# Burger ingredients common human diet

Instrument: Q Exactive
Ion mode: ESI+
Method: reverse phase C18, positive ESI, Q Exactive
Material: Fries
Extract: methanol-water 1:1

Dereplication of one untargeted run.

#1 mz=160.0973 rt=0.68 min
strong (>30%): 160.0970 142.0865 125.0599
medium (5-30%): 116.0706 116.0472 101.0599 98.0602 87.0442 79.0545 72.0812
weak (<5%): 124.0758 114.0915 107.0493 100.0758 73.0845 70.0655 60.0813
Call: Ion formula C7H14NO3+; adduct and structure open. Confidence 0.99.
Assigned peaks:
160.0970: C7H14NO3+ precursor
142.0865: C7H12NO2+ (H2O lost)
125.0599: C7H9O2+ (H2O + NH3 lost)
124.0758: C7H10NO+ (2 H2O lost)
116.0706: C5H10NO2+ (C2H4O lost)
101.0599: C5H9O2+ (C2H5NO lost)
98.0602: C5H8NO+ (C2H6O2 lost)
87.0442: C4H7O2+ (C3H7NO lost)
79.0545: C6H7+ (CH7NO3 lost)
72.0812: C4H10N+ (C3H4O3 lost)
60.0813: C3H10N+ (C4H4O3 lost)

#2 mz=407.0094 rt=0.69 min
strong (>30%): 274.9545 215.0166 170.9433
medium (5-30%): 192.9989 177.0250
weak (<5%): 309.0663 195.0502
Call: Not annotated.

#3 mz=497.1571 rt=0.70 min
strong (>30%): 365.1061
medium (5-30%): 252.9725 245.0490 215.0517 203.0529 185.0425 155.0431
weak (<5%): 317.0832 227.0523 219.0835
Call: Unassigned.

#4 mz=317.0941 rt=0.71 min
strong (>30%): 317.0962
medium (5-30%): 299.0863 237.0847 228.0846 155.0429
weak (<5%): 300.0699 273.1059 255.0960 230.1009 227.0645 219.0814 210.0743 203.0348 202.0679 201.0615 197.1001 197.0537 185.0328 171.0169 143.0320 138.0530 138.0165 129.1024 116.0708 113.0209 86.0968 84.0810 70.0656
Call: Likely formula C10H18N2O8 ([M+Na]+, ion C10H18N2NaO8+). Confidence 0.94.
Structure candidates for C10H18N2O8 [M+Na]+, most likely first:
NC(=O)CC(NC(C=O)C(O)C(O)C(O)CO)C(=O)O (in silico) (8%)
NC(=O)CC(NC1OC(CO)C(O)C(O)C1O)C(=O)O (7%)
NC(=O)CC(NCC1(O)OCC(O)C(O)C1O)C(=O)O (5%)
NC(=O)CC(NC1C(O)OC(CO)C(O)C1O)C(=O)O (in silico) (4%)
other (76%)
Assigned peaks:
317.0962: C10H18N2NaO8+ precursor
300.0699: C10H15NNaO8+ (NH3 lost)
299.0863: C10H16N2NaO7+ (H2O lost)
273.1059: C9H18N2NaO6+ (CO2 lost)
255.0960: C9H16N2NaO5+ (CH2O3 lost)
237.0847: C9H14N2NaO4+ (CH4O4 lost)
230.1009: C8H17NNaO5+ (C2HNO3 lost)
228.0846: C8H15NNaO5+ (C2H3NO3 lost)
227.0645: C7H12N2NaO5+ (C3H6O3 lost)
210.0743: C8H13NNaO4+ (C2H5NO4 lost)
201.0615: C5H13O8+ (C5H5N2Na lost)
197.0537: C6H10N2NaO4+ (C4H8O4 lost)
155.0429: C4H8N2NaO3+ (C6H10O5 lost)
143.0320: C4H8NaO4+ (C6H10N2O4 lost)
138.0530: C5H9NNaO2+ (C5H9NO6 lost)
138.0165: C4H5NNaO3+ (C6H13NO5 lost)
129.1024: C6H13N2O+ (C4H5NaO7 lost)
116.0708: C5H10NO2+
113.0209: C3H6NaO3+
86.0968: C5H12N+
84.0810: C5H10N+
70.0656: C4H8N+

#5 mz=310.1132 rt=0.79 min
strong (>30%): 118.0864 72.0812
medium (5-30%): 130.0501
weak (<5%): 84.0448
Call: Likely formula C11H19NO9 ([M+H]+, ion C11H20NO9+). Confidence 0.88.
Structure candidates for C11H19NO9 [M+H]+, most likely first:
CC(C)C(NC(=O)C(O)C(O)C(O)C(O)C(=O)O)C(=O)O (in silico) (16%)
other (84%)
Assigned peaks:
130.0501: C5H8NO3+ (C6H12O6 lost)
118.0864: C5H12NO2+ (C6H8O7 lost)
72.0812: C4H10N+

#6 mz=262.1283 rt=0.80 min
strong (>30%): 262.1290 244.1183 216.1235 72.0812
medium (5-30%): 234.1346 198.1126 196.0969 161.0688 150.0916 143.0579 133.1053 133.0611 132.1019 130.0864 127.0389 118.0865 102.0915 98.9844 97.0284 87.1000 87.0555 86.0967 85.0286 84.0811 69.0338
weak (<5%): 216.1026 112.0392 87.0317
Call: Ion formula C11H20NO6+; adduct and structure open. Confidence 1.00.
Assigned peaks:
262.1290: C11H20NO6+ precursor
244.1183: C11H18NO5+ (H2O lost)
234.1346: C10H20NO5+ (CO lost)
216.1235: C10H18NO4+ (CH2O2 lost)
198.1126: C10H16NO3+ (CH2O2 + H2O lost)
196.0969: C10H14NO3+ (CH6O3 lost)
150.0916: C9H12NO+ (C2H8O5 lost)
132.1019: C6H14NO2+ (C5H6O4 lost)
130.0864: C6H12NO2+ (C5H8O4 lost)
127.0389: C6H7O3+ (C5H13NO3 lost)
118.0865: C5H12NO2+ (C6H8O4 lost)
112.0392: C5H6NO2+ (C6H14O4 lost)
102.0915: C5H12NO+ (C6H8O5 lost)
97.0284: C5H5O2+ (C6H15NO4 lost)
86.0967: C5H12N+ (C6H8O6 lost)
85.0286: C4H5O2+ (C7H15NO4 lost)
84.0811: C5H10N+ (C6H10O6 lost)
72.0812: C4H10N+ (C7H10O6 lost)
69.0338: C4H5O+ (C7H15NO5 lost)

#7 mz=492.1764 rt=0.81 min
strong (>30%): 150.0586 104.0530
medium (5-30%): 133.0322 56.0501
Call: Unassigned.

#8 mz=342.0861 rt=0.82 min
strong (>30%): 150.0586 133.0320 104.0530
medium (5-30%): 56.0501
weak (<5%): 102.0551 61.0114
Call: Likely formula C11H19NO9S ([M+H]+, ion C11H20NO9S+). Confidence 0.95.
Assigned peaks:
150.0586: C5H12NO2S+ (C6H8O7 lost)
133.0320: C5H9O2S+
104.0530: C4H10NS+
102.0551: C4H8NO2+
56.0501: C3H6N+

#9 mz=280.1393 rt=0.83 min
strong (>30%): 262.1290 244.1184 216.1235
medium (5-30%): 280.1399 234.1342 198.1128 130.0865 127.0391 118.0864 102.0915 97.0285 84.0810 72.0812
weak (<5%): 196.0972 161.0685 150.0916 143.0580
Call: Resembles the [M+H]+ spectrum of a known compound (CC(C)CC(NC(C=O)C(O)C(O)C(O)CO)C(=O)O, m/z 294.1547); the precursor differs by -CH2. 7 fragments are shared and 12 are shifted. Likely C11H21NO7, observed as [M+H]+. Suggests one CH2 fewer (demethylated form or lower homolog). The scaffold is a hypothesis.
Assigned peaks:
280.1399: C11H22NO7+ precursor
262.1290: C11H20NO6+ (H2O lost)
244.1184: C11H18NO5+ (2 H2O lost)
234.1342: C10H20NO5+ (CH2O2 lost)
216.1235: C10H18NO4+ (CH2O2 + H2O lost)
198.1128: C10H16NO3+ (CH6O4 lost)
196.0972: C10H14NO3+ (CH8O4 lost)
150.0916: C9H12NO+ (C2H10O6 lost)
127.0391: C6H7O3+ (C5H15NO4 lost)
118.0864: C5H12NO2+ (C6H10O5 lost)
97.0285: C5H5O2+ (C6H17NO5 lost)
72.0812: C4H10N+

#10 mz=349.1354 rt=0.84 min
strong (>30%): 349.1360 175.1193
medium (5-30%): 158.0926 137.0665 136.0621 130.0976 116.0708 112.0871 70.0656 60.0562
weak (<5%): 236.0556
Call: Likely formula C12H20N4O8 ([M+H]+, ion C12H21N4O8+). Confidence 0.93.
Structure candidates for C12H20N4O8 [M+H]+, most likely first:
NC(N)=NCCCC(N)C(=O)OC(=O)CC(O)(CC(=O)O)C(=O)O (17%)
NC(N)=NCCCC(N)C(=O)OC(CC(=O)O)(CC(=O)O)C(=O)O (6%)
N2-(2-Carboxymethyl-2-hydroxysuccinoyl)arginine, COC(=O)C(O)(CC(=O)O)C(=O)NC(CCCNC(=N)N)C(=O)O (5%)
other (72%)
Assigned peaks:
349.1360: C12H21N4O8+ precursor
175.1193: C6H15N4O2+ (C6H6O6 lost)
158.0926: C6H12N3O2+ (C6H9NO6 lost)
130.0976: C5H12N3O+
116.0708: C5H10NO2+
112.0871: C5H10N3+
70.0656: C4H8N+

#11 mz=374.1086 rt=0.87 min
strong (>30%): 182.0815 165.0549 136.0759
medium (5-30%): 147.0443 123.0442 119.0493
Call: Precursor ion composition C15H20NO10+; no structure assigned.
Assigned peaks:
182.0815: C9H12NO3+ (C6H8O7 lost)
165.0549: C9H9O3+
147.0443: C9H7O2+
123.0442: C7H7O2+
119.0493: C8H7O+

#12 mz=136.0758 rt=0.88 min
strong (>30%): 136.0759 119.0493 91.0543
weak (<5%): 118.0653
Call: Ion formula C8H10NO+; adduct and structure open. May be an in-source fragment. Confidence 1.00.
Assigned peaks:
136.0759: C8H10NO+ precursor
119.0493: C8H7O+ (NH3 lost)
118.0653: C8H8N+ (H2O lost)
91.0543: C7H7+ (CH3NO lost)
